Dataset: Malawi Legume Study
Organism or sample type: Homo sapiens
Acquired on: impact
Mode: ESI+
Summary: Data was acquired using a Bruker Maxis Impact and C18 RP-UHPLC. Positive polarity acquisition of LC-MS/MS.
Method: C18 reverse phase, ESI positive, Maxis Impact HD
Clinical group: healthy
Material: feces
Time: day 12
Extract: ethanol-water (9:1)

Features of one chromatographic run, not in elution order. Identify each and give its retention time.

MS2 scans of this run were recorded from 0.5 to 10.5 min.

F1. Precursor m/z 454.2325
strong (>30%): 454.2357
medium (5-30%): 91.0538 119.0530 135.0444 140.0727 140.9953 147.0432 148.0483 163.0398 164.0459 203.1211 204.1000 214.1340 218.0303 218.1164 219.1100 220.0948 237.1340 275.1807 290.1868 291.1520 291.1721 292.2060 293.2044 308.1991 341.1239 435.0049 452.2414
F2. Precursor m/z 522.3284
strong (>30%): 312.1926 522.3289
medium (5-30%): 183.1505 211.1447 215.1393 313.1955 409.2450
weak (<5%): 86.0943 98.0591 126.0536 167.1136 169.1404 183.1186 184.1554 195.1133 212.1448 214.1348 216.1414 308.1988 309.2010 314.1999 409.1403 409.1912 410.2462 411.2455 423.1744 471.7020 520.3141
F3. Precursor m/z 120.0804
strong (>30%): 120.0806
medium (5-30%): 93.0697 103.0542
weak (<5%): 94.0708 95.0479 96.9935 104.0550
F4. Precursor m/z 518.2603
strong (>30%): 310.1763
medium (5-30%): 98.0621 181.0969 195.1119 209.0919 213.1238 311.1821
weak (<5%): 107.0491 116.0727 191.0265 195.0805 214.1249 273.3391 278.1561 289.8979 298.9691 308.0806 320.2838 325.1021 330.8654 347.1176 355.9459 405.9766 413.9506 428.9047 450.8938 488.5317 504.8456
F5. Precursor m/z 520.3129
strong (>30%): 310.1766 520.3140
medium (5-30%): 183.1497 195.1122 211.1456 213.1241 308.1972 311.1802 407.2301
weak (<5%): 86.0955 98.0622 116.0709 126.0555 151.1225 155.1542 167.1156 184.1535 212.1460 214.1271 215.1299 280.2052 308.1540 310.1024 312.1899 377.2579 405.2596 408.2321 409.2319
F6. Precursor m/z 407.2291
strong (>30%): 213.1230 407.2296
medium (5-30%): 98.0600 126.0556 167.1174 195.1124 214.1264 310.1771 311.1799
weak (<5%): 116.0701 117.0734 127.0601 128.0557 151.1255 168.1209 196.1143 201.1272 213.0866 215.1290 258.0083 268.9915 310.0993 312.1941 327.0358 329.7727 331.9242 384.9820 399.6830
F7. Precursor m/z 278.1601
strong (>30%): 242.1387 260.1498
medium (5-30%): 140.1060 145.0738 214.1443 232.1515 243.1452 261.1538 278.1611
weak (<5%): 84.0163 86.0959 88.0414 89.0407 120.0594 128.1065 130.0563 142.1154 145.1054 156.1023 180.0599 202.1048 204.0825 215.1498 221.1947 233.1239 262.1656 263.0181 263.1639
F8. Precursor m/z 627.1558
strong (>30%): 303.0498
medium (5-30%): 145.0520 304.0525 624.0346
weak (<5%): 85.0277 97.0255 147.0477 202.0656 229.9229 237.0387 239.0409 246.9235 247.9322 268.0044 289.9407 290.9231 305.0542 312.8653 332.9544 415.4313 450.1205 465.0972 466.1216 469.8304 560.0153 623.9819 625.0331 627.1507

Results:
F1 (454.2325): Likely formula C25H31N3O5 ([M+H]+, ion C25H32N3O5+). tR 2.6 min.
Ranked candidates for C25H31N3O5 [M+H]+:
- O=C(C=Cc1ccc(O)cc1)NCCCCNCCCNC(=O)C=Cc1ccc(O)c(O)c1 (in silico): 11%
- not listed: 89%
Peaks:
- 91.0538 = C7H7+
- 135.0444 = C8H7O2+
- 147.0432 = C9H7O2+
- 163.0398 = C9H7O3+
- 214.1340 = C13H16N3+
- 218.1164 = C13H16NO2+
- 275.1807 = C21H23+
- 290.1868 = C16H24N3O2+
- 291.1721 = C16H23N2O3+
- 292.2060 = C21H26N+
- 454.2357 = C25H32N3O5+ precursor
F2 (522.3284): Likely formula C26H43N5O6 ([M+H]+, ion C26H44N5O6+). Likely class: Polypeptides. tR 2.5 min.
Ranked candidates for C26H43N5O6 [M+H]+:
- CCC(C)C(N)C(=O)N1CCCC1C(=O)N1CCCC1C(=O)N1CCCC1C(=O)NC(C(=O)O)C(C)C (in silico): 8%
- CC(C)CC(N)C(=O)N1CCCC1C(=O)N1CCCC1C(=O)N1CCCC1C(=O)NC(C(=O)O)C(C)C (in silico): 8%
- not listed: 84%
Peaks:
- 183.1505 = C10H19N2O+
- 195.1133 = C10H15N2O2+
- 211.1447 = C11H19N2O2+
- 215.1393 = C10H19N2O3+
- 312.1926 = C15H26N3O4+
- 409.2450 = C20H33N4O5+
- 522.3289 = C26H44N5O6+ precursor
F3 (120.0804): Composition C8H10N+; not identified further. tR 0.6 min.
Peaks:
- 93.0697 = C7H9+ (loss of HCN)
- 103.0542 = C8H7+ (loss of NH3)
- 120.0806 = C8H10N+ precursor
F4 (518.2603): Likely formula C25H35N5O7 ([M+H]+, ion C25H36N5O7+). tR 2.1 min.
Ranked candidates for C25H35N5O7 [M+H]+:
- O=C1CCC(C(=O)N2CCCC2C(=O)N2CCCC2C(=O)N2CCCC2C(=O)N2CCCC2C(=O)O)N1 (in silico): 18%
- not listed: 82%
Peaks:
- 181.0969 = C9H13N2O2+
- 195.1119 = C10H15N2O2+
- 209.0919 = C10H13N2O3+
- 213.1238 = C10H17N2O3+
- 310.1763 = C15H24N3O4+
F5 (520.3129): Likely formula C26H41N5O6 ([M+H]+, ion C26H42N5O6+). Likely class: Polypeptides. tR 2.3 min.
Ranked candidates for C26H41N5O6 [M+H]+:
- CCC(C)C(N)C(=O)N1CCCC1C(=O)N1CCCC1C(=O)N1CCCC1C(=O)N1CCCC1C(=O)O (in silico): 12%
- CC(C)CC(N)C(=O)N1CCCC1C(=O)N1CCCC1C(=O)N1CCCC1C(=O)N1CCCC1C(=O)O (in silico): 8%
- not listed: 80%
Peaks:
- 126.0555 = C6H8NO2+
- 183.1497 = C10H19N2O+
- 195.1122 = C10H15N2O2+
- 211.1456 = C11H19N2O2+
- 213.1241 = C10H17N2O3+
- 308.1972 = C16H26N3O3+
- 310.1766 = C15H24N3O4+
- 520.3140 = C26H42N5O6+ precursor
F6 (407.2291): Likely formula C20H30N4O5 ([M+H]+, ion C20H31N4O5+). tR 0.6 min.
Ranked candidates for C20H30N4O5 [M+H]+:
- O=C(O)C1CCCN1C(=O)C1CCCN1C(=O)C1CCCN1C(=O)C1CCCN1 (in silico): 22%
- O=C(OC(=O)C1CCCN1C(=O)C1CCCN1)C1CCCN1C(=O)C1CCCN1: 4%
- not listed: 74%
Peaks:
- 98.0600 = C5H8NO+
- 116.0701 = C5H10NO2+
- 126.0556 = C6H8NO2+
- 167.1174 = C9H15N2O+
- 195.1124 = C10H15N2O2+
- 213.1230 = C10H17N2O3+
- 310.1771 = C15H24N3O4+ (loss of C5H7NO)
- 407.2296 = C20H31N4O5+ precursor
F7 (278.1601): Likely formula C12H23NO6 ([M+H]+, ion C12H24NO6+). tR 0.6 min.
Peaks:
- 128.1065 = C7H14NO+
- 140.1060 = C8H14NO+
- 214.1443 = C11H20NO3+ (loss of CH2O2 + H2O)
- 242.1387 = C12H20NO4+ (loss of 2 H2O)
- 260.1498 = C12H22NO5+ (loss of H2O)
- 278.1611 = C12H24NO6+ precursor
F8 (627.1558): Composition C27H31O17+; not identified further. tR 2.6 min.
Ranked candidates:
- Delphinidin 3,5-diglucoside, OCC1OC(Oc2cc3c(OC4OC(CO)C(O)C(O)C4O)cc(O)cc3[o+]c2-c2cc(O)c(O)c(O)c2)C(O)C(O)C1O as [M]+: 17%
- q-Gal-glu, O=c1c(OC2OC(CO)C(O)C(O)C2O)c(-c2ccc(O)c(O)c2)oc2cc(OC3OC(CO)C(O)C(O)C3O)cc(O)c12 as [M+H]+: 8%
- not listed: 75%
Peaks:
- 85.0277 = C4H5O2+
- 303.0498 = C15H11O7+
- 627.1507 = C27H31O17+ precursor
